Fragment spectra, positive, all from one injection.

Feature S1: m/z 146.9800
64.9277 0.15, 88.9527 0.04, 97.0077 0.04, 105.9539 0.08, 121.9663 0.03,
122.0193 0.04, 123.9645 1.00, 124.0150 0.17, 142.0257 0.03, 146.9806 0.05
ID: Unassigned. It comes off at 8.2 min.

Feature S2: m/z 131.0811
72.9375 0.35, 85.0282 0.18 <C4H5O2+ (loss of CH6N2)>, 85.0762 1.00 <C4H9N2+ (loss of CH2O2)>, 86.0602 0.32 <C4H8NO+ (loss of CH3NO)>, 88.0044 0.21,
90.0551 0.39 <C3H8NO2+ (loss of C2H3N)>, 90.9477 0.25, 97.0096 0.31, 103.0543 0.22, 113.9637 0.36,
114.0551 0.36 <C5H8NO2+ (loss of NH3)>, 122.0191 0.31, 125.9614 0.22, 131.0812 0.80 <C5H11N2O2+ (precursor)>
ID: The ion is C5H11N2O2+. Class: Carboxylic acids and derivatives. It comes off at 8.6 min.

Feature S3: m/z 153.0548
65.0390 0.15 <C5H5+ (loss of C3H4O3)>, 68.9431 0.09, 79.0544 0.11 <C6H7+ (loss of C2H2O3)>, 93.0334 0.12 <C6H5O+ (loss of C2H4O2)>, 93.0699 0.13,
95.0491 0.14 <C6H7O+ (loss of C2H2O2)>, 107.0855 0.16, 110.0714 0.15, 111.0441 1.00 <C6H7O2+ (loss of C2H2O)>, 111.0794 0.29,
124.0873 0.11, 125.0598 0.64 <C7H9O2+ (loss of CO)>, 135.0804 0.11, 153.0549 0.25 <C8H9O3+ (precursor)>
ID: The ion is C8H9O3+. It comes off at 8.5 min.

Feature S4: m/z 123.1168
55.0549 0.04, 61.0718 0.03, 67.0546 0.52 <C5H7+ (loss of C4H8)>, 72.9373 0.08, 79.0544 0.24 <C6H7+ (loss of C3H8)>,
81.0701 1.00 <C6H9+ (loss of C3H6)>, 82.0528 0.52, 93.0699 0.03, 95.0493 0.70, 95.0855 0.32 <C7H11+ (loss of C2H4)>,
105.0699 0.07, 109.0087 0.04, 123.1170 0.21 <C9H15+ (precursor)>
ID: The ion is C9H15+. It comes off at 8.8 min.

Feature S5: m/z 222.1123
58.0656 0.49 <C3H8N+ (loss of C9H8O3)>, 91.0545 0.12 <C7H7+ (loss of C5H9NO3)>, 111.9681 0.13, 119.0493 0.50 <C8H7O+ (loss of C4H9NO2)>, 135.0441 0.16 <C8H7O2+ (loss of C4H9NO)>,
139.9634 0.12, 157.9740 0.13, 163.0392 0.16 <C9H7O3+ (loss of C3H9N)>, 176.9818 0.11, 178.1225 0.53 <C11H16NO+ (loss of CO2)>,
198.0185 0.26, 199.9967 0.15, 200.0169 0.13, 222.1127 1.00 <C12H16NO3+ (precursor)>
ID: The ion is C12H16NO3+. It comes off at 8.1 min.
Structure candidates for C12H16NO3 [M]+, most likely first: C[N+](C)(C)CC(=O)c1ccc(C(=O)O)cc1 (in silico), p=0.10 | C[N+](C)(C)C(C(=O)O)C(=O)c1ccccc1 (in silico), p=0.10 | not listed, p=0.80

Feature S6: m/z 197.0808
73.0287 0.18 <C3H5O2+ (loss of C7H8O2)>, 95.0856 0.19 <C7H11+ (loss of C3H2O4)>, 113.0824 0.22, 125.0599 0.27 <C7H9O2+ (loss of C3H4O2)>, 133.1011 0.19,
137.0600 0.19 <C8H9O2+ (loss of C2H4O2)>, 149.9616 0.21, 151.0391 1.00 <C8H7O3+ (loss of C2H6O)>, 151.1117 0.17, 155.0926 0.29,
172.9775 0.18, 179.0707 0.47 <C10H11O3+ (loss of H2O)>, 179.0925 0.24, 179.1068 0.43
ID: Ion C10H13O4+, likely [M+H]+ of C10H12O4; structure open. It comes off at 8.5 min.

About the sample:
Source: Homo sapiens
Mass spectrometer: Q Exactive
Material: oral cavity
Extract: ethanol-water (9:1)
Method: C18 positive ESI, Q Exactive
Clinical group: healthy
Data set: Amerindians UrbanizationGradient
